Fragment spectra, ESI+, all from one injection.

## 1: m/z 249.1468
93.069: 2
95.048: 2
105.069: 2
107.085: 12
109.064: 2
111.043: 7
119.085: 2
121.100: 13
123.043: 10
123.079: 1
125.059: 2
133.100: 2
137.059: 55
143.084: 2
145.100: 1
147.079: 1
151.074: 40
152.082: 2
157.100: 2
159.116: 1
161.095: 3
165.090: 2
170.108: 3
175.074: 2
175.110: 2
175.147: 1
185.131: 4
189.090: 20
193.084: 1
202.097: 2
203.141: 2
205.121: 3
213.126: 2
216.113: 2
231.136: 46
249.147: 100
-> Likely formula C15H20O3 ([M+H]+, ion C15H21O3+). It comes off at 7.5 min.
Annotated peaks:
  107.085 C8H11+
  109.064 C7H9O+
  111.043 C6H7O2+
  119.085 C9H11+
  121.100 C9H13+
  123.043 C7H7O2+
  133.100 C10H13+
  137.059 C8H9O2+
  143.084 C11H11+
  151.074 C9H11O2+
  157.100 C12H13+
  161.095 C11H13O+
  185.131 C14H17+
  189.090 C12H13O2+
  205.121 C13H17O2+
  231.136 C15H19O2+
  249.147 C15H21O3+ precursor

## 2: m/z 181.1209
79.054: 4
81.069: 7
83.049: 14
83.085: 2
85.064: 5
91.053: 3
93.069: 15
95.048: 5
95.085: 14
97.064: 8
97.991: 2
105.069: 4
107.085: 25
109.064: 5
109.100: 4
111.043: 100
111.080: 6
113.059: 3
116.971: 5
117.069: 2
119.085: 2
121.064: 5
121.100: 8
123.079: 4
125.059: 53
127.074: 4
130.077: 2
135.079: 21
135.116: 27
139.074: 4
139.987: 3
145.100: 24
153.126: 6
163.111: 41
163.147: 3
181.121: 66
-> The ion is C11H17O2+. It comes off at 7.8 min.
Annotated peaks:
  81.069 C6H9+
  83.049 C5H7O+
  85.064 C5H9O+
  93.069 C7H9+
  95.048 C6H7O+
  95.085 C7H11+
  97.064 C6H9O+
  105.069 C8H9+
  107.085 C8H11+
  109.064 C7H9O+
  111.043 C6H7O2+
  111.080 C7H11O+
  121.064 C8H9O+
  121.100 C9H13+
  125.059 C7H9O2+
  135.079 C9H11O+
  135.116 C10H15+
  139.074 C8H11O2+
  145.100 C11H13+
  153.126 C10H17O+
  163.111 C11H15O+
  181.121 C11H17O2+ precursor

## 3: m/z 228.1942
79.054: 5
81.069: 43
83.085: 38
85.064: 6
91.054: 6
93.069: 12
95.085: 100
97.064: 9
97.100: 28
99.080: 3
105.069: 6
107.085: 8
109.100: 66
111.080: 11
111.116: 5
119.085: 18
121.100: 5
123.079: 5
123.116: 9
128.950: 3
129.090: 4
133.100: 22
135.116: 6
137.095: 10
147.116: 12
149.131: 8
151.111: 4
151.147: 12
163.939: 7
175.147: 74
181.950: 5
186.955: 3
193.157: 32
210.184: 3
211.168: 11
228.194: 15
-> The ion is C13H26NO2+. It comes off at 7.7 min.
Annotated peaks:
  79.054 C6H7+
  81.069 C6H9+
  83.085 C6H11+
  85.064 C5H9O+
  91.054 C7H7+
  93.069 C7H9+
  95.085 C7H11+
  97.064 C6H9O+
  97.100 C7H13+
  105.069 C8H9+
  107.085 C8H11+
  109.100 C8H13+
  111.080 C7H11O+
  111.116 C8H15+
  119.085 C9H11+
  121.100 C9H13+
  123.079 C8H11O+
  123.116 C9H15+
  129.090 C7H13O2+
  133.100 C10H13+
  135.116 C10H15+
  147.116 C11H15+
  149.131 C11H17+
  151.111 C10H15O+
  151.147 C11H19+
  175.147 C13H19+
  193.157 C13H21O+
  211.168 C13H23O2+
  228.194 C13H26NO2+ precursor

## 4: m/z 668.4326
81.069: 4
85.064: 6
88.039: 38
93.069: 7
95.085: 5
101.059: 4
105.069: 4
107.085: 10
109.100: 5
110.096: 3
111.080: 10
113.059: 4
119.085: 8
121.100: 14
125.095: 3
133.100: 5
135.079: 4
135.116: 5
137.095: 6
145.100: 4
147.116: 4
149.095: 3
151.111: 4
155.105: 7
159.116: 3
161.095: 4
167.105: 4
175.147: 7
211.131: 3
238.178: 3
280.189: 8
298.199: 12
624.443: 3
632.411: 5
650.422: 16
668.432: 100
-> The ion is C36H62NO10+. It comes off at 7.2 min.
Annotated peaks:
  81.069 C6H9+
  85.064 C5H9O+
  88.039 C3H6NO2+
  93.069 C7H9+
  95.085 C7H11+
  101.059 C5H9O2+
  105.069 C8H9+
  107.085 C8H11+
  109.100 C8H13+
  110.096 C7H12N+
  111.080 C7H11O+
  113.059 C6H9O2+
  119.085 C9H11+
  121.100 C9H13+
  125.095 C8H13O+
  133.100 C10H13+
  135.079 C9H11O+
  135.116 C10H15+
  137.095 C9H13O+
  145.100 C11H13+
  147.116 C11H15+
  149.095 C10H13O+
  151.111 C10H15O+
  155.105 C9H15O2+
  159.116 C12H15+
  161.095 C11H13O+
  167.105 C10H15O2+
  175.147 C13H19+
  211.131 C12H19O3+
  238.178 C14H24NO2+
  280.189 C16H26NO3+
  298.199 C16H28NO4+
  624.443 C35H62NO8+
  632.411 C36H58NO8+
  650.422 C36H60NO9+
  668.432 C36H62NO10+ precursor

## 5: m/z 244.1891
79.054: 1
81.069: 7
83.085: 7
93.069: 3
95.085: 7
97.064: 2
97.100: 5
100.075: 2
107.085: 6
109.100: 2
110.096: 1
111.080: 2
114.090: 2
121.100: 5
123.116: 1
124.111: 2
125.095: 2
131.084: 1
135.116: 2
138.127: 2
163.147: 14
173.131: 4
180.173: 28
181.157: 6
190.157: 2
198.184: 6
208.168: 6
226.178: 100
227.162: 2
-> Likely formula C13H25NO3 ([M+H]+, ion C13H26NO3+). It comes off at 7.1 min.
Annotated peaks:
  81.069 C6H9+
  83.085 C6H11+
  95.085 C7H11+
  97.100 C7H13+
  107.085 C8H11+
  121.100 C9H13+
  163.147 C12H19+
  173.131 C13H17+
  180.173 C12H22N+
  181.157 C12H21O+
  198.184 C12H24NO+
  208.168 C13H22NO+
  226.178 C13H24NO2+
Candidates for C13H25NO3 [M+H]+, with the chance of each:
  0.21 13-amino-13-oxotridecanoic acid, NC(=O)CCCCCCCCCCCC(=O)O (in silico)
  0.79 something else

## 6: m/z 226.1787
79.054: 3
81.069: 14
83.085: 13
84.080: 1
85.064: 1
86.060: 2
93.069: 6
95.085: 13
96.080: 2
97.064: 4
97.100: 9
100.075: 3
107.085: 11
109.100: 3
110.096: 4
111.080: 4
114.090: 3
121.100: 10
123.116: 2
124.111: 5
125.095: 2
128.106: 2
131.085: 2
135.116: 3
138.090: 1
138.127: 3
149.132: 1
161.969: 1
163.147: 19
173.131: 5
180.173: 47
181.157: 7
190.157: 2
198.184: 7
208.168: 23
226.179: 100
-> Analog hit: Brassylic acid | O=C(O)CCCCCCCCCCCC(=O)O | [M+H-H2O]+ | delta -0.9840 | +HN -O. That gives C13H24NO2+. The scaffold is a hypothesis. Possibly an in-source product of scan 5. It comes off at 7.1 min.
Annotated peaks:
  79.054 C6H7+
  81.069 C6H9+
  83.085 C6H11+
  84.080 C5H10N+
  85.064 C5H9O+
  93.069 C7H9+
  95.085 C7H11+
  96.080 C6H10N+
  97.064 C6H9O+
  97.100 C7H13+
  100.075 C5H10NO+
  107.085 C8H11+
  109.100 C8H13+
  110.096 C7H12N+
  111.080 C7H11O+
  114.090 C6H12NO+
  121.100 C9H13+
  123.116 C9H15+
  124.111 C8H14N+
  125.095 C8H13O+
  128.106 C7H14NO+
  131.085 C10H11+
  135.116 C10H15+
  138.127 C9H16N+
  149.132 C11H17+
  163.147 C12H19+
  173.131 C13H17+
  180.173 C12H22N+
  181.157 C12H21O+
  190.157 C13H20N+
  208.168 C13H22NO+
  226.179 C13H24NO2+ precursor

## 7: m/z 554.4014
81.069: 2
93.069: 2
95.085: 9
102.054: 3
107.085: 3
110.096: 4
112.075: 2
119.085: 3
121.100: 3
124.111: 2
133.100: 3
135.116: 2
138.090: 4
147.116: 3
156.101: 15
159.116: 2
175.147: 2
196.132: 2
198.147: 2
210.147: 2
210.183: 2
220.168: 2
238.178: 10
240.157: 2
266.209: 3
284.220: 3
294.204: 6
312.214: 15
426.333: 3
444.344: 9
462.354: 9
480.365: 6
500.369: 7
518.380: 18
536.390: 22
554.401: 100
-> Likely formula C31H55NO7 ([M+H]+, ion C31H56NO7+). It comes off at 7.2 min.
Annotated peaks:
  81.069 C6H9+
  93.069 C7H9+
  95.085 C7H11+
  102.054 C4H8NO2+
  107.085 C8H11+
  110.096 C7H12N+
  112.075 C6H10NO+
  119.085 C9H11+
  121.100 C9H13+
  124.111 C8H14N+
  133.100 C10H13+
  135.116 C10H15+
  138.090 C8H12NO+
  147.116 C11H15+
  156.101 C8H14NO2+
  159.116 C12H15+
  175.147 C13H19+
  196.132 C11H18NO2+
  198.147 C11H20NO2+
  210.147 C12H20NO2+
  210.183 C13H24NO+
  220.168 C14H22NO+
  238.178 C14H24NO2+
  240.157 C13H22NO3+
  266.209 C16H28NO2+
  284.220 C16H30NO3+
  294.204 C17H28NO3+
  312.214 C17H30NO4+
  426.333 C28H44NO2+
  444.344 C28H46NO3+
  462.354 C28H48NO4+
  480.365 C28H50NO5+
  500.369 C31H50NO4+
  518.380 C31H52NO5+
  536.390 C31H54NO6+
  554.401 C31H56NO7+ precursor

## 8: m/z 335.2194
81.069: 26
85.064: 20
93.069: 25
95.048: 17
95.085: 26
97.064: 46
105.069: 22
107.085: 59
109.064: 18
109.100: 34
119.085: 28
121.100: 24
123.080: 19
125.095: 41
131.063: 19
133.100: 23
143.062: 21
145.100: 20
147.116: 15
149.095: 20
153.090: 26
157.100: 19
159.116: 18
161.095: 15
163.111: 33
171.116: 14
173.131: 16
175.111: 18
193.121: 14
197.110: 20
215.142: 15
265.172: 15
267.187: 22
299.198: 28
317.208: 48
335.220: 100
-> The ion is C20H31O4+. It comes off at 7.8 min.
Annotated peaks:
  81.069 C6H9+
  85.064 C5H9O+
  93.069 C7H9+
  95.048 C6H7O+
  95.085 C7H11+
  97.064 C6H9O+
  105.069 C8H9+
  107.085 C8H11+
  109.064 C7H9O+
  109.100 C8H13+
  119.085 C9H11+
  121.100 C9H13+
  123.080 C8H11O+
  125.095 C8H13O+
  133.100 C10H13+
  145.100 C11H13+
  147.116 C11H15+
  149.095 C10H13O+
  153.090 C9H13O2+
  157.100 C12H13+
  159.116 C12H15+
  161.095 C11H13O+
  163.111 C11H15O+
  171.116 C13H15+
  173.131 C13H17+
  175.111 C12H15O+
  193.121 C12H17O2+
  215.142 C15H19O+
  299.198 C20H27O2+
  335.220 C20H31O4+ precursor

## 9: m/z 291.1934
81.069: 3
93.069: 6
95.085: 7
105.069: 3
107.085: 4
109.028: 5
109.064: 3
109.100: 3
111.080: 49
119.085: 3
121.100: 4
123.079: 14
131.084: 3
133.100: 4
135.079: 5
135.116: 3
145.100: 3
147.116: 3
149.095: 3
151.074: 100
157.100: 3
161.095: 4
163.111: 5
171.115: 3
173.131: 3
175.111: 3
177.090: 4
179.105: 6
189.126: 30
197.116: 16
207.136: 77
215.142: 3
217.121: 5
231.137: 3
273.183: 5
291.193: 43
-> The ion is C18H27O3+. It comes off at 8.1 min.
Annotated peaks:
  93.069 C7H9+
  95.085 C7H11+
  109.028 C6H5O2+
  111.080 C7H11O+
  123.079 C8H11O+
  133.100 C10H13+
  135.079 C9H11O+
  151.074 C9H11O2+
  163.111 C11H15O+
  179.105 C11H15O2+
  189.126 C13H17O+
  197.116 C11H17O3+
  207.136 C13H19O2+
  217.121 C14H17O2+
  273.183 C18H25O2+
  291.193 C18H27O3+ precursor

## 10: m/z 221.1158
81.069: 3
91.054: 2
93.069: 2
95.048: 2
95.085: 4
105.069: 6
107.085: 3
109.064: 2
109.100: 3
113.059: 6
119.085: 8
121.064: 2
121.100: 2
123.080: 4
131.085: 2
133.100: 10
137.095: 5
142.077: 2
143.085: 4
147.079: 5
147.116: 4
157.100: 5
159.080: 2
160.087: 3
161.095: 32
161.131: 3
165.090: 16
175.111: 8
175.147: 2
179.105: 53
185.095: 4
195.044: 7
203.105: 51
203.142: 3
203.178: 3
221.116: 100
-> The ion is C13H17O3+. It comes off at 8.0 min.
Annotated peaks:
  81.069 C6H9+
  93.069 C7H9+
  95.085 C7H11+
  105.069 C8H9+
  107.085 C8H11+
  109.064 C7H9O+
  109.100 C8H13+
  113.059 C6H9O2+
  119.085 C9H11+
  121.100 C9H13+
  123.080 C8H11O+
  131.085 C10H11+
  133.100 C10H13+
  137.095 C9H13O+
  143.085 C11H11+
  147.079 C10H11O+
  147.116 C11H15+
  157.100 C12H13+
  161.095 C11H13O+
  165.090 C10H13O2+
  175.111 C12H15O+
  179.105 C11H15O2+
  185.095 C13H13O+
  203.105 C13H15O2+
  221.116 C13H17O3+ precursor

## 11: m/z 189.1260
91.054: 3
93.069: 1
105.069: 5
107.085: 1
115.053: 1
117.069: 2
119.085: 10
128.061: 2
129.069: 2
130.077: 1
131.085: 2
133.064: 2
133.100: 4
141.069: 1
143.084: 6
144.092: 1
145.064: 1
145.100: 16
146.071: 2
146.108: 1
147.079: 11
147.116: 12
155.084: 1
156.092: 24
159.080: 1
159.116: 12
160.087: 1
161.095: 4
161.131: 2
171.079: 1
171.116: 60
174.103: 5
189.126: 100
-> The ion is C13H17O+. It comes off at 6.9 min.
Annotated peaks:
  91.054 C7H7+
  105.069 C8H9+
  119.085 C9H11+
  131.085 C10H11+
  133.100 C10H13+
  143.084 C11H11+
  145.100 C11H13+
  147.079 C10H11O+
  147.116 C11H15+
  156.092 C12H12+•
  159.116 C12H15+
  161.095 C11H13O+
  171.116 C13H15+
  189.126 C13H17O+ precursor

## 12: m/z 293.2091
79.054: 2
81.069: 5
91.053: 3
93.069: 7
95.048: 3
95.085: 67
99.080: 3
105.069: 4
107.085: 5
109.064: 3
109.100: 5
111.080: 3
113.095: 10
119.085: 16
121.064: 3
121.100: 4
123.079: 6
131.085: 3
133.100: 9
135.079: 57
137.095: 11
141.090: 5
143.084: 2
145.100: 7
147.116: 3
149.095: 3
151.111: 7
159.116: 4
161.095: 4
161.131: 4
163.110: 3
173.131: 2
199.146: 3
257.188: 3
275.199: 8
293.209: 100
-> The ion is C18H29O3+. It comes off at 7.7 min.
Annotated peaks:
  81.069 C6H9+
  91.053 C7H7+
  93.069 C7H9+
  95.048 C6H7O+
  95.085 C7H11+
  99.080 C6H11O+
  105.069 C8H9+
  107.085 C8H11+
  109.064 C7H9O+
  109.100 C8H13+
  113.095 C7H13O+
  119.085 C9H11+
  121.100 C9H13+
  123.079 C8H11O+
  131.085 C10H11+
  133.100 C10H13+
  135.079 C9H11O+
  137.095 C9H13O+
  141.090 C8H13O2+
  145.100 C11H13+
  147.116 C11H15+
  151.111 C10H15O+
  159.116 C12H15+
  161.095 C11H13O+
  161.131 C12H17+
  163.110 C11H15O+
  199.146 C15H19+
  257.188 C18H25O+
  275.199 C18H27O2+
  293.209 C18H29O3+ precursor

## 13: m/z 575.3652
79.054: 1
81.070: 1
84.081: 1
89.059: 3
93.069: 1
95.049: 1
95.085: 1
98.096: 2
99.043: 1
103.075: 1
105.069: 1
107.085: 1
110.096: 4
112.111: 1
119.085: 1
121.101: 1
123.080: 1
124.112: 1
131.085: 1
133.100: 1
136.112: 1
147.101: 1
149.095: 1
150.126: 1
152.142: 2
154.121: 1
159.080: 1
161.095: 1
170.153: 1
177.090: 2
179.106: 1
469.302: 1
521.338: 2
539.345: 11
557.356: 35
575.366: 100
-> Best ion formula, uncertain: C32H51N2O7+. It comes off at 7.0 min.
Annotated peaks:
  93.069 C7H9+
  98.096 C6H12N+
  103.075 C5H11O2+
  110.096 C7H12N+
  152.142 C10H18N+
  177.090 C11H13O2+
  539.345 C32H47N2O5+
  557.356 C32H49N2O6+
  575.366 C32H51N2O7+ precursor

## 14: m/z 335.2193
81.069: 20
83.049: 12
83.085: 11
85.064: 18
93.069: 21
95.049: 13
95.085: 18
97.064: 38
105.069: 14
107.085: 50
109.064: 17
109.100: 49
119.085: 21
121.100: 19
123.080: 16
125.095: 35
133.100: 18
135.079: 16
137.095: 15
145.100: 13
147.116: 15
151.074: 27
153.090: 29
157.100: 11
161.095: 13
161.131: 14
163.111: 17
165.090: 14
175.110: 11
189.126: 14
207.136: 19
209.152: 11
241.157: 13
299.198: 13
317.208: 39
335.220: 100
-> The ion is C20H31O4+. It comes off at 7.5 min.
Annotated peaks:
  81.069 C6H9+
  83.049 C5H7O+
  83.085 C6H11+
  85.064 C5H9O+
  93.069 C7H9+
  95.049 C6H7O+
  95.085 C7H11+
  97.064 C6H9O+
  105.069 C8H9+
  107.085 C8H11+
  109.064 C7H9O+
  109.100 C8H13+
  119.085 C9H11+
  121.100 C9H13+
  123.080 C8H11O+
  125.095 C8H13O+
  133.100 C10H13+
  135.079 C9H11O+
  137.095 C9H13O+
  145.100 C11H13+
  147.116 C11H15+
  151.074 C9H11O2+
  153.090 C9H13O2+
  157.100 C12H13+
  161.095 C11H13O+
  161.131 C12H17+
  163.111 C11H15O+
  165.090 C10H13O2+
  175.110 C12H15O+
  189.126 C13H17O+
  207.136 C13H19O2+
  209.152 C13H21O2+
  241.157 C17H21O+
  299.198 C20H27O2+
  317.208 C20H29O3+
  335.220 C20H31O4+ precursor

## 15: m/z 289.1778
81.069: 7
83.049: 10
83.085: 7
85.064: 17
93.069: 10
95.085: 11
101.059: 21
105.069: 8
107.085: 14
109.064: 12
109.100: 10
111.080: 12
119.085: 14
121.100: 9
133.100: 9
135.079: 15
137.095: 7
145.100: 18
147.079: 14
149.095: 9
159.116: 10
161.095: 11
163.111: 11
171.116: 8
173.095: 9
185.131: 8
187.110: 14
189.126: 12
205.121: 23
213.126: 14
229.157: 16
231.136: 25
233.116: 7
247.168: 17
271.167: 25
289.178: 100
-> The ion is C18H25O3+. It comes off at 7.8 min.
Annotated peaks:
  81.069 C6H9+
  83.049 C5H7O+
  83.085 C6H11+
  85.064 C5H9O+
  93.069 C7H9+
  95.085 C7H11+
  101.059 C5H9O2+
  105.069 C8H9+
  107.085 C8H11+
  109.064 C7H9O+
  109.100 C8H13+
  111.080 C7H11O+
  119.085 C9H11+
  121.100 C9H13+
  133.100 C10H13+
  135.079 C9H11O+
  137.095 C9H13O+
  145.100 C11H13+
  147.079 C10H11O+
  149.095 C10H13O+
  159.116 C12H15+
  161.095 C11H13O+
  163.111 C11H15O+
  171.116 C13H15+
  173.095 C12H13O+
  185.131 C14H17+
  187.110 C13H15O+
  189.126 C13H17O+
  205.121 C13H17O2+
  213.126 C15H17O+
  229.157 C16H21O+
  231.136 C15H19O2+
  233.116 C14H17O3+
  247.168 C16H23O2+
  271.167 C18H23O2+
  289.178 C18H25O3+ precursor

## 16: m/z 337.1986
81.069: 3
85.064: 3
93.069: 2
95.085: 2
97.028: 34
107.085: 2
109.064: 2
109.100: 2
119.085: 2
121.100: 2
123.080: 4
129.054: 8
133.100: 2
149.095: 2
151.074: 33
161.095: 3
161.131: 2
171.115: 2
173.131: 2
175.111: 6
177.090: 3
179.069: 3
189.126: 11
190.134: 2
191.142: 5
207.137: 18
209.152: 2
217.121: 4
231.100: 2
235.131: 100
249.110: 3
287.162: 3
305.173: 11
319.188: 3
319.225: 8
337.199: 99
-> Likely formula C19H28O5 ([M+H]+, ion C19H29O5+). It comes off at 7.2 min.
Annotated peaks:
  97.028 C5H5O2+
  129.054 C6H9O3+
  151.074 C9H11O2+
  175.111 C12H15O+
  189.126 C13H17O+
  191.142 C13H19O+
  207.137 C13H19O2+
  217.121 C14H17O2+
  235.131 C14H19O3+
  305.173 C18H25O4+
  337.199 C19H29O5+ precursor

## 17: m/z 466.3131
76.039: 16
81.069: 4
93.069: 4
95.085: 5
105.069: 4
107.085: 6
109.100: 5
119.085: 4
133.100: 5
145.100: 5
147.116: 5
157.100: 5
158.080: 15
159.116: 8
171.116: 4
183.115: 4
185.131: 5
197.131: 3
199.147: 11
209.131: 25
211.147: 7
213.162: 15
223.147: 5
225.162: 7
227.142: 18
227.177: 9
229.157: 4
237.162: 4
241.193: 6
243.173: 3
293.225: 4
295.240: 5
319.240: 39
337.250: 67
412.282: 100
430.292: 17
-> [M+H]+ of glycocholic acid (C26H43NO6); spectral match. CC(CCC(O)=NCC(=O)O)C1CCC2C3C(O)CC4CC(O)CCC4(C)C3CC(O)C12C. It comes off at 7.5 min.
Annotated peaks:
  76.039 C2H6NO2+
  81.069 C6H9+
  93.069 C7H9+
  95.085 C7H11+
  105.069 C8H9+
  107.085 C8H11+
  109.100 C8H13+
  119.085 C9H11+
  133.100 C10H13+
  145.100 C11H13+
  147.116 C11H15+
  157.100 C12H13+
  158.080 C7H12NO3+
  159.116 C12H15+
  171.116 C13H15+
  183.115 C14H15+
  185.131 C14H17+
  197.131 C15H17+
  199.147 C15H19+
  209.131 C16H17+
  211.147 C16H19+
  213.162 C16H21+
  223.147 C17H19+
  225.162 C17H21+
  227.142 C16H19O+
  227.177 C17H23+
  237.162 C18H21+
  241.193 C18H25+
  243.173 C17H23O+
  319.240 C24H31+
  337.250 C24H33O+
  412.282 C26H38NO3+
  430.292 C26H40NO4+

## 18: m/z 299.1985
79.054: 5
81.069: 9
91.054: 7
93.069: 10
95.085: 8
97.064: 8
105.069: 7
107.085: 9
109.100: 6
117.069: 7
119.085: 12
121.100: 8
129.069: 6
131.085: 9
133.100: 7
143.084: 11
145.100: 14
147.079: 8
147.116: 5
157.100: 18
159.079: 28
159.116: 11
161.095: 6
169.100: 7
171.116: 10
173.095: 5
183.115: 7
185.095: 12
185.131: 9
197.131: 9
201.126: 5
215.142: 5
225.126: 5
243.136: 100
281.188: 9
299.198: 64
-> Best ion formula, uncertain: C20H27O2+. It comes off at 7.9 min.
Annotated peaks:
  79.054 C6H7+
  81.069 C6H9+
  91.054 C7H7+
  93.069 C7H9+
  95.085 C7H11+
  97.064 C6H9O+
  105.069 C8H9+
  107.085 C8H11+
  109.100 C8H13+
  117.069 C9H9+
  119.085 C9H11+
  121.100 C9H13+
  129.069 C10H9+
  131.085 C10H11+
  133.100 C10H13+
  143.084 C11H11+
  145.100 C11H13+
  147.079 C10H11O+
  147.116 C11H15+
  157.100 C12H13+
  159.079 C11H11O+
  159.116 C12H15+
  161.095 C11H13O+
  169.100 C13H13+
  171.116 C13H15+
  173.095 C12H13O+
  183.115 C14H15+
  185.095 C13H13O+
  185.131 C14H17+
  197.131 C15H17+
  201.126 C14H17O+
  215.142 C15H19O+
  225.126 C16H17O+
  243.136 C16H19O2+
  281.188 C20H25O+
  299.198 C20H27O2+ precursor

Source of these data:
Source given for the study: environmental samples
MS platform: Q Exactive
Study design: Non-targeted LC-MS/MS of seawater dissolved organic matter and sea spray aerosol from a mesocosm experiment with induced phytoplankton blooms. Samples come from three blooms and replicate mesocosm tanks (MART A, B, C), with filter, PPL and methanol blanks.
Material: sea spray aerosol
Setting: BEAST 2018 mesocosm experiment
Bloom: 1
Project: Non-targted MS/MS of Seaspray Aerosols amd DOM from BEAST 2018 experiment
